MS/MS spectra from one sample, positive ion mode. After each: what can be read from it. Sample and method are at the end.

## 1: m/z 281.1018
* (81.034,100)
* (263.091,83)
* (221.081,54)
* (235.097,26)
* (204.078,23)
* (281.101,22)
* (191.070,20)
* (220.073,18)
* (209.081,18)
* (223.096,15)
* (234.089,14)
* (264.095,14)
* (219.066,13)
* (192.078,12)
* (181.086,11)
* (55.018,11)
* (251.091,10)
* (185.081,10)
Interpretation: Composition C14H17O6+; not identified further. Estimated probability 0.99. It comes off at 97 s.
Fragment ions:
  55.018 = C3H3O+
  81.034 = C5H5O+
  181.086 = C10H13O3+
  185.081 = C9H13O4+ loss of C5H4O2
  191.070 = C11H11O3+ loss of C3H6O3
  192.078 = C11H12O3+•
  204.078 = C12H12O3+•
  209.081 = C11H13O4+ loss of C3H4O2
  219.066 = C12H11O4+ loss of C2H6O2
  220.073 = C12H12O4+•
  221.081 = C12H13O4+ loss of C2H4O2
  223.096 = C12H15O4+ loss of C2H2O2
  234.089 = C13H14O4+•
  235.097 = C13H15O4+ loss of CH2O2
  251.091 = C13H15O5+ loss of CH2O
  263.091 = C14H15O5+ loss of H2O
  281.101 = C14H17O6+ (precursor)

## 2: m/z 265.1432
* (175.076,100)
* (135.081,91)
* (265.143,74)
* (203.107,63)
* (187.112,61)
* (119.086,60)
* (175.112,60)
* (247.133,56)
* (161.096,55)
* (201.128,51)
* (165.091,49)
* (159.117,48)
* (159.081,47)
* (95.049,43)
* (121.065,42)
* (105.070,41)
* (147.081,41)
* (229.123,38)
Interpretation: Composition C15H21O4+; not identified further. Estimated probability 1.00. It comes off at 87 s.
Fragment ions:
  95.049 = C6H7O+
  105.070 = C8H9+
  119.086 = C9H11+
  121.065 = C8H9O+
  135.081 = C9H11O+
  147.081 = C10H11O+
  159.081 = C11H11O+
  159.117 = C12H15+
  161.096 = C11H13O+
  165.091 = C10H13O2+
  175.076 = C11H11O2+ loss of C4H10O2
  175.112 = C12H15O+ loss of C3H6O3
  187.112 = C13H15O+ loss of C2H6O3
  201.128 = C14H17O+ loss of CH2O2 + H2O
  203.107 = C13H15O2+ loss of C2H6O2
  229.123 = C15H17O2+ loss of 2 H2O
  247.133 = C15H19O3+ loss of H2O
  265.143 = C15H21O4+ (precursor)

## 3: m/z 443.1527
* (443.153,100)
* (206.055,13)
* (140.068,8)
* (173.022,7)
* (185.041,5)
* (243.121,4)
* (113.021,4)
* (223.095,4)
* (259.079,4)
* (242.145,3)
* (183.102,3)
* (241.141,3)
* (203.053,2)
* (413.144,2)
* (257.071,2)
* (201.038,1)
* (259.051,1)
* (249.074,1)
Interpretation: Likely formula C18H28O11 ([M+Na]+, ion C18H28NaO11+). Estimated probability 0.94. It comes off at 85 s.
Fragment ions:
  113.021 = C3H6NaO3+
  173.022 = C8H6NaO3+
  183.102 = C10H15O3+
  185.041 = C6H10NaO5+
  201.038 = C6H10NaO6+
  203.053 = C6H12NaO6+
  206.055 = C9H11NaO4+•
  223.095 = C10H16NaO4+
  241.141 = C11H22NaO4+
  243.121 = C10H20NaO5+
  249.074 = C11H14NaO5+
  259.079 = C9H16NaO7+
  413.144 = C17H26NaO10+ loss of CH2O
  443.153 = C18H28NaO11+ (precursor)

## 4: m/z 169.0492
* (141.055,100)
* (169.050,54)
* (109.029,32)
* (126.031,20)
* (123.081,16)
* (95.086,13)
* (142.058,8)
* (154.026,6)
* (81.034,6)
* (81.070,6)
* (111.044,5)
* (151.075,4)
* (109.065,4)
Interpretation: Likely formula C8H8O4 ([M+H]+, ion C8H9O4+). Estimated probability 0.97. It comes off at 83 s.
Structure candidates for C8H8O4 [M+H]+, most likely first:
  0.18 2,6-Dimethoxyquinone, COC1=CC(=O)C=C(OC)C1=O
  0.14 2,5-Dimethoxy-1,4-benzoquinone, COC1=CC(=O)C(OC)=CC1=O
  0.05 4,5-dimethoxycyclohexa-3,5-diene-1,2-dione, COC1=CC(=O)C(=O)C=C1OC
  0.04 3,5-dimethoxycyclohexa-3,5-diene-1,2-dione, COC1=CC(=O)C(=O)C(OC)=C1
  0.59 none of these
Fragment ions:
  81.034 = C5H5O+ loss of C3H4O3
  81.070 = C6H9+ loss of C2O4
  109.029 = C6H5O2+ loss of C2H4O2
  111.044 = C6H7O2+ loss of C2H2O2
  126.031 = C6H6O3+•
  141.055 = C7H9O3+ loss of CO
  169.050 = C8H9O4+ (precursor)

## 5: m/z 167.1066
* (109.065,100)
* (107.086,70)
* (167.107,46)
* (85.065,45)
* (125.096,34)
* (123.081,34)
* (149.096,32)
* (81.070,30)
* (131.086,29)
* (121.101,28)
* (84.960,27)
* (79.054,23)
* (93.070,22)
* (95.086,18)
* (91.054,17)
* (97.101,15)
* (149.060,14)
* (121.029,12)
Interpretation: Composition C10H15O2+; not identified further. Estimated probability 1.00. It comes off at 79 s.
Fragment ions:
  79.054 = C6H7+ loss of C4H8O2
  81.070 = C6H9+ loss of C4H6O2
  85.065 = C5H9O+ loss of C5H6O
  91.054 = C7H7+ loss of C3H8O2
  93.070 = C7H9+ loss of C3H6O2
  95.086 = C7H11+ loss of C3H4O2
  97.101 = C7H13+ loss of C3H2O2
  107.086 = C8H11+ loss of C2H4O2
  109.065 = C7H9O+ loss of C3H6O
  121.101 = C9H13+ loss of CH2O2
  125.096 = C8H13O+ loss of C2H2O
  131.086 = C10H11+ loss of 2 H2O
  149.096 = C10H13O+ loss of H2O
  167.107 = C10H15O2+ (precursor)

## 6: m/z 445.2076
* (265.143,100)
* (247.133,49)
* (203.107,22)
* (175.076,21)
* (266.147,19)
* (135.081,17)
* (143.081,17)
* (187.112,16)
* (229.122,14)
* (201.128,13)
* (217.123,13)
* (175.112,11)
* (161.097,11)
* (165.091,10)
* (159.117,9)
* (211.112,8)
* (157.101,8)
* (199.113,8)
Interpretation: Level 3: C21H32O10 | [M+H]+ | CC(C=CC1(O)C2(C)COC1(C)CC(OC1OC(CO)C(O)C(O)C1O)C2)=CC(=O)O or isomer. It comes off at 88 s.
Fragment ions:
  135.081 = C9H11O+
  157.101 = C12H13+
  159.117 = C12H15+
  161.097 = C11H13O+
  175.076 = C11H11O2+
  187.112 = C13H15O+
  199.113 = C14H15O+
  201.128 = C14H17O+
  211.112 = C15H15O+
  217.123 = C14H17O2+
  229.122 = C15H17O2+
  247.133 = C15H19O3+
  265.143 = C15H21O4+

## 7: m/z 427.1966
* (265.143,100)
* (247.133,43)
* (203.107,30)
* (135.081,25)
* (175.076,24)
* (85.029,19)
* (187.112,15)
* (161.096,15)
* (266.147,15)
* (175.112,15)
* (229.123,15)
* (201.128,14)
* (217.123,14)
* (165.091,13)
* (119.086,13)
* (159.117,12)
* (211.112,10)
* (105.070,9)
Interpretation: Likely formula C21H30O9 ([M+H]+, ion C21H31O9+). Estimated probability 0.95. It comes off at 88 s.
Fragment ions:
  85.029 = C4H5O2+
  105.070 = C8H9+
  119.086 = C9H11+
  135.081 = C9H11O+
  159.117 = C12H15+
  161.096 = C11H13O+
  165.091 = C10H13O2+
  175.076 = C11H11O2+
  175.112 = C12H15O+
  187.112 = C13H15O+
  201.128 = C14H17O+
  203.107 = C13H15O2+
  211.112 = C15H15O+
  217.123 = C14H17O2+
  229.123 = C15H17O2+
  247.133 = C15H19O3+
  265.143 = C15H21O4+

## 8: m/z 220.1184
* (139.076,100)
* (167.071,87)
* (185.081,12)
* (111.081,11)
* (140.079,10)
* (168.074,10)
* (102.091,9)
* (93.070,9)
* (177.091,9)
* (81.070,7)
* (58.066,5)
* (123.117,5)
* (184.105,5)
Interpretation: Likely formula C9H14O5 ([M+NH4]+, ion C9H18NO5+). Estimated probability 0.97. It comes off at 90 s.
Structure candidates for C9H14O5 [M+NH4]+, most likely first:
  0.11 4-oxononanedioic acid, O=C(O)CCCCC(=O)CCC(=O)O
  0.05 5-oxononanedioic acid, O=C(O)CCCC(=O)CCCC(=O)O
  0.84 none of these
Fragment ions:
  81.070 = C6H9+
  93.070 = C7H9+
  111.081 = C7H11O+
  139.076 = C8H11O2+ loss of CH7NO3
  167.071 = C9H11O3+ loss of 2 H2O + NH3
  185.081 = C9H13O4+ loss of H2O + NH3

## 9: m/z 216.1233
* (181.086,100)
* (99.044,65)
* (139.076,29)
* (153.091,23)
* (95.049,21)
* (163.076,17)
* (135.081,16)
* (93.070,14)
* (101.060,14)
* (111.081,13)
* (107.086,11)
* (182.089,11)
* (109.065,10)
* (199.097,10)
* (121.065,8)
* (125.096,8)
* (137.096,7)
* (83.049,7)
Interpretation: Likely formula C10H14O4 ([M+NH4]+, ion C10H18NO4+). Estimated probability 1.00. It comes off at 75 s.
Structure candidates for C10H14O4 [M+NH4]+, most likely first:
  0.23 1-(2-methyl-5-oxooxolan-2-yl)pentane-1,4-dione, CC(=O)CCC(=O)C1(C)CCC(=O)O1
  0.03 CC1C2OC3(C)CC(=O)C1CC3(O)O2
  0.74 none of these
Fragment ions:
  83.049 = C5H7O+
  93.070 = C7H9+
  95.049 = C6H7O+
  99.044 = C5H7O2+
  101.060 = C5H9O2+
  107.086 = C8H11+
  109.065 = C7H9O+
  111.081 = C7H11O+
  121.065 = C8H9O+ loss of C2H9NO3
  125.096 = C8H13O+ loss of C2H5NO3
  135.081 = C9H11O+ loss of CH7NO3
  137.096 = C9H13O+ loss of CH5NO3
  139.076 = C8H11O2+ loss of C2H7NO2
  153.091 = C9H13O2+ loss of CH5NO2
  163.076 = C10H11O2+ loss of 2 H2O + NH3
  181.086 = C10H13O3+ loss of H2O + NH3
  199.097 = C10H15O4+ loss of NH3

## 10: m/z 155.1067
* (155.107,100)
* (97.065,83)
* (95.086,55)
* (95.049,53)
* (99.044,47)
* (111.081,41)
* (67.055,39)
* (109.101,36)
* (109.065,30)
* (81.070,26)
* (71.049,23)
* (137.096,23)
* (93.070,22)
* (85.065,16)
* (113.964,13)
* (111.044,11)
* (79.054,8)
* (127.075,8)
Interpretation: Composition C9H15O2+; not identified further. Estimated probability 1.00. It comes off at 77 s.
Fragment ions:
  67.055 = C5H7+ loss of C4H8O2
  71.049 = C4H7O+ loss of C5H8O
  79.054 = C6H7+ loss of C3H8O2
  81.070 = C6H9+ loss of C3H6O2
  85.065 = C5H9O+ loss of C4H6O
  93.070 = C7H9+ loss of C2H6O2
  95.049 = C6H7O+ loss of C3H8O
  95.086 = C7H11+ loss of C2H4O2
  97.065 = C6H9O+ loss of C3H6O
  99.044 = C5H7O2+ loss of C4H8
  109.065 = C7H9O+ loss of C2H6O
  109.101 = C8H13+ loss of CH2O2
  111.044 = C6H7O2+ loss of C3H8
  111.081 = C7H11O+ loss of C2H4O
  127.075 = C7H11O2+ loss of C2H4
  137.096 = C9H13O+ loss of H2O
  155.107 = C9H15O2+ (precursor)

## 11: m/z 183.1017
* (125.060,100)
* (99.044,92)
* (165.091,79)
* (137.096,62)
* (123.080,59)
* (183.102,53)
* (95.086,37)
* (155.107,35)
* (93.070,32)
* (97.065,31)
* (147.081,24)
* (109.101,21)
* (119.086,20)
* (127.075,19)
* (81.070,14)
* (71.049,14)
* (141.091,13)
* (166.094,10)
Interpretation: Composition C10H15O3+; not identified further. Estimated probability 1.00. It comes off at 83 s.
Fragment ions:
  71.049 = C4H7O+
  81.070 = C6H9+
  93.070 = C7H9+ loss of C3H6O3
  95.086 = C7H11+ loss of C3H4O3
  97.065 = C6H9O+ loss of C4H6O2
  99.044 = C5H7O2+ loss of C5H8O
  109.101 = C8H13+ loss of C2H2O3
  119.086 = C9H11+ loss of CH2O2 + H2O
  125.060 = C7H9O2+ loss of C3H6O
  127.075 = C7H11O2+ loss of C3H4O
  137.096 = C9H13O+ loss of CH2O2
  141.091 = C8H13O2+ loss of C2H2O
  147.081 = C10H11O+ loss of 2 H2O
  155.107 = C9H15O2+ loss of CO
  165.091 = C10H13O2+ loss of H2O
  183.102 = C10H15O3+ (precursor)

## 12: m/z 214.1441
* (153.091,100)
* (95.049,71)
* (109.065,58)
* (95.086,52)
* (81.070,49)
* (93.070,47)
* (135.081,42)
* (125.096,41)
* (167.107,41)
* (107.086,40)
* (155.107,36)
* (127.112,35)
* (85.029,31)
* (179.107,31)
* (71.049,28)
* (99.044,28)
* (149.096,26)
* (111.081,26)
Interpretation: Composition C11H20NO3+; not identified further. Estimated probability 1.00. It comes off at 90 s.
Fragment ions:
  71.049 = C4H7O+
  81.070 = C6H9+
  85.029 = C4H5O2+
  93.070 = C7H9+
  95.049 = C6H7O+
  95.086 = C7H11+
  99.044 = C5H7O2+
  107.086 = C8H11+
  109.065 = C7H9O+
  111.081 = C7H11O+
  125.096 = C8H13O+ loss of C3H7NO2
  127.112 = C8H15O+ loss of C3H5NO2
  135.081 = C9H11O+ loss of C2H9NO2
  149.096 = C10H13O+ loss of CH7NO2
  153.091 = C9H13O2+ loss of C2H7NO
  155.107 = C9H15O2+ loss of C2H5NO
  167.107 = C10H15O2+ loss of CH5NO
  179.107 = C11H15O2+ loss of H2O + NH3

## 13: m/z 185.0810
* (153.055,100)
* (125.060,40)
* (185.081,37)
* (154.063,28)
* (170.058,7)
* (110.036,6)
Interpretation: Level 2: 3,4,5-Trimethoxyphenol | C9H12O4 | [M+H]+ | COc1cc(O)cc(OC)c1OC. It comes off at 93 s.
Fragment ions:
  125.060 = C7H9O2+ loss of C2H4O2
  153.055 = C8H9O3+ loss of CH4O
  154.063 = C8H10O3+•
  185.081 = C9H13O4+ (precursor)

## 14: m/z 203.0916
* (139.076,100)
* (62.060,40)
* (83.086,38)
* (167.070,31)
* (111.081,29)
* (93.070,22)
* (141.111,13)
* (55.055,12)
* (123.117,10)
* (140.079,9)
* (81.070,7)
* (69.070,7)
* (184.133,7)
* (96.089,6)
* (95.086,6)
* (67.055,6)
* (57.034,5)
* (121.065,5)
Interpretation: Likely formula C9H14O5 ([M+H]+, ion C9H15O5+). Estimated probability 0.96. It comes off at 91 s.
Fragment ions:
  55.055 = C4H7+
  57.034 = C3H5O+
  67.055 = C5H7+
  69.070 = C5H9+
  81.070 = C6H9+
  83.086 = C6H11+
  93.070 = C7H9+
  95.086 = C7H11+
  111.081 = C7H11O+ loss of C2H4O4
  121.065 = C8H9O+ loss of CH6O4
  139.076 = C8H11O2+ loss of CH2O2 + H2O
  167.070 = C9H11O3+ loss of 2 H2O

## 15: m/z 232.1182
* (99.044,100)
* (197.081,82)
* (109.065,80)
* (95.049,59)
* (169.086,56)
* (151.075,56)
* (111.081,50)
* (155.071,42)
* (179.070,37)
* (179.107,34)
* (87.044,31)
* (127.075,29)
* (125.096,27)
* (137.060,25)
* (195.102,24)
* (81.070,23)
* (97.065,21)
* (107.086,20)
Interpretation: Likely formula C10H14O5 ([M+NH4]+, ion C10H18NO5+). Estimated probability 0.96. It comes off at 77 s.
Fragment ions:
  81.070 = C6H9+
  87.044 = C4H7O2+
  95.049 = C6H7O+
  97.065 = C6H9O+
  99.044 = C5H7O2+
  107.086 = C8H11+
  109.065 = C7H9O+
  111.081 = C7H11O+
  125.096 = C8H13O+
  127.075 = C7H11O2+
  137.060 = C8H9O2+ loss of C2H9NO3
  151.075 = C9H11O2+ loss of CH7NO3
  155.071 = C8H11O3+ loss of C2H7NO2
  169.086 = C9H13O3+ loss of CH5NO2
  179.070 = C10H11O3+ loss of 2 H2O + NH3
  197.081 = C10H13O4+ loss of H2O + NH3

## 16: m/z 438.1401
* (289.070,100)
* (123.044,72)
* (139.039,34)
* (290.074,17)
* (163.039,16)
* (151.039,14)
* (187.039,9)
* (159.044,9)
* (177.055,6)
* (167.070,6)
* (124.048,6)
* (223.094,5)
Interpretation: Likely formula C20H20O10 ([M+NH4]+, ion C20H24NO10+). Likely class: Flavonoids. Estimated probability 0.99. It comes off at 83 s.
Fragment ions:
  123.044 = C7H7O2+
  139.039 = C7H7O3+
  151.039 = C8H7O3+
  159.044 = C10H7O2+
  163.039 = C9H7O3+
  167.070 = C9H11O3+
  177.055 = C10H9O3+
  187.039 = C11H7O3+
  289.070 = C15H13O6+

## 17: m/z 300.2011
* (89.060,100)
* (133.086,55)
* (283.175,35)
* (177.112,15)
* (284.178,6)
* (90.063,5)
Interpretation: [M+NH4]+ of C12H26O7: Hexaethylene glycol, OCCOCCOCCOCCOCCOCCO. Estimated probability 0.94. It comes off at 89 s.
Structure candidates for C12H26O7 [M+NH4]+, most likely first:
  0.94 Hexaethylene glycol, OCCOCCOCCOCCOCCOCCO
  0.06 none of these
Fragment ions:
  89.060 = C4H9O2+
  133.086 = C6H13O3+
  283.175 = C12H27O7+ loss of NH3

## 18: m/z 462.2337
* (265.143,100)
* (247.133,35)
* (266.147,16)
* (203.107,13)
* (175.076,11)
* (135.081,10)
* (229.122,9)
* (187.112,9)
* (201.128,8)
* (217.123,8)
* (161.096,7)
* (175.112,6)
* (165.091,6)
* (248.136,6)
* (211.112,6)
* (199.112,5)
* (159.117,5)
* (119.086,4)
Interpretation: Likely formula C21H32O10 ([M+NH4]+, ion C21H36NO10+). Estimated probability 0.99. It comes off at 87 s.
Structure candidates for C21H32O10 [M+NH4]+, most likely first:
  0.28 dihydrophaseic acid 4-O-glucoside, CC(C=CC1(O)C2(C)COC1(C)CC(OC1OC(CO)C(O)C(O)C1O)C2)=CC(=O)O
  0.05 CC1C2(OC3OC(CO)C(O)C(O)C3O)CC34CC(=O)OC3(CC(O)C4C)C1(C)CO2
  0.67 none of these
Fragment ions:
  119.086 = C9H11+
  135.081 = C9H11O+
  159.117 = C12H15+
  161.096 = C11H13O+
  165.091 = C10H13O2+
  175.076 = C11H11O2+
  175.112 = C12H15O+
  187.112 = C13H15O+
  199.112 = C14H15O+
  201.128 = C14H17O+
  203.107 = C13H15O2+
  211.112 = C15H15O+
  217.123 = C14H17O2+
  229.122 = C15H17O2+
  247.133 = C15H19O3+
  265.143 = C15H21O4+

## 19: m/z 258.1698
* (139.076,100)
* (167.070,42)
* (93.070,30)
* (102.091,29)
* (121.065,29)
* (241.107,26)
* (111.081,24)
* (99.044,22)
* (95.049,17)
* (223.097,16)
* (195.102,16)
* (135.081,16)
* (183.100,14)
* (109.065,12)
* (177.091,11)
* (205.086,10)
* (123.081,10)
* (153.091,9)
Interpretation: Composition C13H24NO4+; not identified further. Estimated probability 0.92. It comes off at 93 s.
Fragment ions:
  93.070 = C7H9+
  95.049 = C6H7O+
  99.044 = C5H7O2+
  109.065 = C7H9O+
  111.081 = C7H11O+
  121.065 = C8H9O+
  135.081 = C9H11O+
  139.076 = C8H11O2+
  153.091 = C9H13O2+
  177.091 = C11H13O2+ loss of C2H11NO2
  195.102 = C11H15O3+ loss of C2H9NO

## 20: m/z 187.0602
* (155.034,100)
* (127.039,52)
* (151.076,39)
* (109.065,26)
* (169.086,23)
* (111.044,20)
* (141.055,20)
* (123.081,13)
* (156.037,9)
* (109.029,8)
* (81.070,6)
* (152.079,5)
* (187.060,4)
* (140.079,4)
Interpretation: Likely formula C8H10O5 ([M+H]+, ion C8H11O5+). Estimated probability 0.95. It comes off at 89 s.
Structure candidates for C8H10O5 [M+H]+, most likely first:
  0.15 methyl 2-(3-methoxy-5-oxo-2H-furan-2-yl)acetate, COC(=O)CC1OC(=O)C=C1OC
  0.03 methyl 4-methoxy-2-methyl-5-oxo-2H-furan-3-carboxylate, COC(=O)C1=C(OC)C(=O)OC1C
  0.82 none of these
Fragment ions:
  81.070 = C6H9+
  109.029 = C6H5O2+ loss of C2H6O3
  109.065 = C7H9O+ loss of CH2O4
  111.044 = C6H7O2+ loss of C2H4O3
  127.039 = C6H7O3+ loss of C2H4O2
  141.055 = C7H9O3+ loss of CH2O2
  155.034 = C7H7O4+ loss of CH4O
  187.060 = C8H11O5+ (precursor)

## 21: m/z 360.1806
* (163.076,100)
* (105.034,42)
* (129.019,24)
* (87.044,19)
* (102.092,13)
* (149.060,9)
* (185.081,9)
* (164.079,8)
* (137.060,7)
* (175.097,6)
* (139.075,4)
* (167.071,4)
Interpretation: Composition C20H26NO5+; not identified further. Likely class: Benzene and substituted derivatives. Estimated probability 0.97. It comes off at 76 s.
Fragment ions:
  87.044 = C4H7O2+
  105.034 = C7H5O+
  129.019 = C5H5O4+
  137.060 = C8H9O2+
  139.075 = C8H11O2+
  149.060 = C9H9O2+
  163.076 = C10H11O2+
  167.071 = C9H11O3+
  175.097 = C8H15O4+
  185.081 = C9H13O4+

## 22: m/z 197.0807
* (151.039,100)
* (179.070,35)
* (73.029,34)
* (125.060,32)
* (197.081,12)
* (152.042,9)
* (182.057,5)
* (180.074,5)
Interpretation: Composition C10H13O4+; not identified further. Estimated probability 1.00. It comes off at 97 s.
Fragment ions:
  73.029 = C3H5O2+
  125.060 = C7H9O2+ loss of C3H4O2
  151.039 = C8H7O3+ loss of C2H6O
  179.070 = C10H11O3+ loss of H2O
  197.081 = C10H13O4+ (precursor)

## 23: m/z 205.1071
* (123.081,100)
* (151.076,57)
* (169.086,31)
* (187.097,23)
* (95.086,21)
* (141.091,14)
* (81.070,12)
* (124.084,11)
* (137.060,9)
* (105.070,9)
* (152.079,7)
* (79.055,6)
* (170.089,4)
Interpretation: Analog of Hydroxysebacic acid (O=C(O)CCCCCCC(O)CC(=O)O); mass difference -14.0157, -CH2. That gives C9H16O5 ([M+H]+). The scaffold is a hypothesis. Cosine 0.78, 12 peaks. It comes off at 81 s.
Fragment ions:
  79.055 = C6H7+
  81.070 = C6H9+
  95.086 = C7H11+
  105.070 = C8H9+
  141.091 = C8H13O2+ loss of CH2O2 + H2O
  151.076 = C9H11O2+ loss of 3 H2O
  169.086 = C9H13O3+ loss of 2 H2O
  187.097 = C9H15O4+ loss of H2O

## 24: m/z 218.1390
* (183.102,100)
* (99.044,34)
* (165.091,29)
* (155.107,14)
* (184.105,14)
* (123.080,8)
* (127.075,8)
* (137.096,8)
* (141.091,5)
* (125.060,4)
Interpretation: Likely formula C10H16O4 ([M+NH4]+, ion C10H20NO4+). Estimated probability 0.99. It comes off at 85 s.
Structure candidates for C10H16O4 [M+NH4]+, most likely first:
  0.18 6,9-dioxo-decanoic acid, CC(=O)CCC(=O)CCCCC(=O)O
  0.82 none of these
Fragment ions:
  99.044 = C5H7O2+
  125.060 = C7H9O2+ loss of C3H11NO2
  127.075 = C7H11O2+ loss of C3H9NO2
  137.096 = C9H13O+ loss of CH7NO3
  141.091 = C8H13O2+ loss of C2H7NO2
  155.107 = C9H15O2+ loss of CH5NO2
  165.091 = C10H13O2+ loss of 2 H2O + NH3
  183.102 = C10H15O3+ loss of H2O + NH3

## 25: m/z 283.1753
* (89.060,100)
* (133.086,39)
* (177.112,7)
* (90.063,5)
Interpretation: [M+H]+ of Hexaethylene glycol (C12H26O7); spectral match. OCCOCCOCCOCCOCCOCCO. It comes off at 90 s.
Fragment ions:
  89.060 = C4H9O2+
  133.086 = C6H13O3+
  177.112 = C8H17O4+

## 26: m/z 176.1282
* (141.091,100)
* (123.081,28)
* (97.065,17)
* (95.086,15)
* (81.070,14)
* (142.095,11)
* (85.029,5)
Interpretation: Likely formula C8H14O3 ([M+NH4]+, ion C8H18NO3+). Estimated probability 0.92. It comes off at 76 s.
Fragment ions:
  81.070 = C6H9+ loss of C2H9NO3
  85.029 = C4H5O2+ loss of C4H13NO
  95.086 = C7H11+ loss of CH7NO3
  97.065 = C6H9O+ loss of C2H9NO2
  141.091 = C8H13O2+ loss of H2O + NH3

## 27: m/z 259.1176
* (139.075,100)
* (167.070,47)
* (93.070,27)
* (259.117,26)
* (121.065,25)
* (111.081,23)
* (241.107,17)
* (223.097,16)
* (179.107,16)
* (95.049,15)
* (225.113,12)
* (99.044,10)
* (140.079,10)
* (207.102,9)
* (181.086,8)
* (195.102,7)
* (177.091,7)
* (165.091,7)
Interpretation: Best ion formula, uncertain: C12H19O6+. Estimated probability 0.77. It comes off at 94 s.
Fragment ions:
  93.070 = C7H9+
  95.049 = C6H7O+
  99.044 = C5H7O2+
  111.081 = C7H11O+
  121.065 = C8H9O+
  139.075 = C8H11O2+
  165.091 = C10H13O2+ loss of C2H6O4
  167.070 = C9H11O3+ loss of C3H8O3
  177.091 = C11H13O2+ loss of CH6O4
  179.107 = C11H15O2+ loss of CH4O4
  181.086 = C10H13O3+ loss of C2H6O3
  195.102 = C11H15O3+ loss of CH2O2 + H2O
  223.097 = C12H15O4+ loss of 2 H2O
  241.107 = C12H17O5+ loss of H2O
  259.117 = C12H19O6+ (precursor)

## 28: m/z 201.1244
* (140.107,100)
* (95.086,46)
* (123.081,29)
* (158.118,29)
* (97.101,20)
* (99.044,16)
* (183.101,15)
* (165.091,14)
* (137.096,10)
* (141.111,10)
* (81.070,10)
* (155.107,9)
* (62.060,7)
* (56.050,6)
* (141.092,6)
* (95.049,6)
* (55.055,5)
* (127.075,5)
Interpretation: Composition C9H17N2O3+; not identified further. Estimated probability 1.00. It comes off at 93 s.
Fragment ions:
  55.055 = C4H7+
  56.050 = C3H6N+
  62.060 = C2H8NO+
  81.070 = C6H9+
  95.049 = C6H7O+
  95.086 = C7H11+
  97.101 = C7H13+
  99.044 = C5H7O2+
  127.075 = C7H11O2+ loss of C2H6N2O
  140.107 = C8H14NO+ loss of CH3NO2
  141.092 = C8H13O2+ loss of CH4N2O
  158.118 = C8H16NO2+ loss of HNCO

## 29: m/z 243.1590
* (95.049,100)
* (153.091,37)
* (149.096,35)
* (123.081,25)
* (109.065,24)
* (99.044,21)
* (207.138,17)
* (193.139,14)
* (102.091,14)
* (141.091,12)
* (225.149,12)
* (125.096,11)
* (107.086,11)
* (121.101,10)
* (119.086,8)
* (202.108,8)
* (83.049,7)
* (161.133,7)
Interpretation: Likely formula C13H22O4 ([M+H]+, ion C13H23O4+). Estimated probability 0.91. It comes off at 81 s.
Fragment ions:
  83.049 = C5H7O+
  95.049 = C6H7O+
  99.044 = C5H7O2+
  107.086 = C8H11+
  109.065 = C7H9O+
  119.086 = C9H11+
  121.101 = C9H13+
  125.096 = C8H13O+
  141.091 = C8H13O2+
  149.096 = C10H13O+ loss of C3H10O3
  153.091 = C9H13O2+ loss of C4H10O2
  161.133 = C12H17+ loss of CH6O4
  207.138 = C13H19O2+ loss of 2 H2O
  225.149 = C13H21O3+ loss of H2O

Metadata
Sample origin: Homo sapiens
MS platform: Q Exactive
Study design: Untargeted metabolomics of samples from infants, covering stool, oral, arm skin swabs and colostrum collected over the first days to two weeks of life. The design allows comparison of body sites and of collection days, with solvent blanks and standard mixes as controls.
Extract: ethanol-water (9:1)
Time: day 14
Method: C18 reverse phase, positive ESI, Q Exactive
Material: oral cavity swab
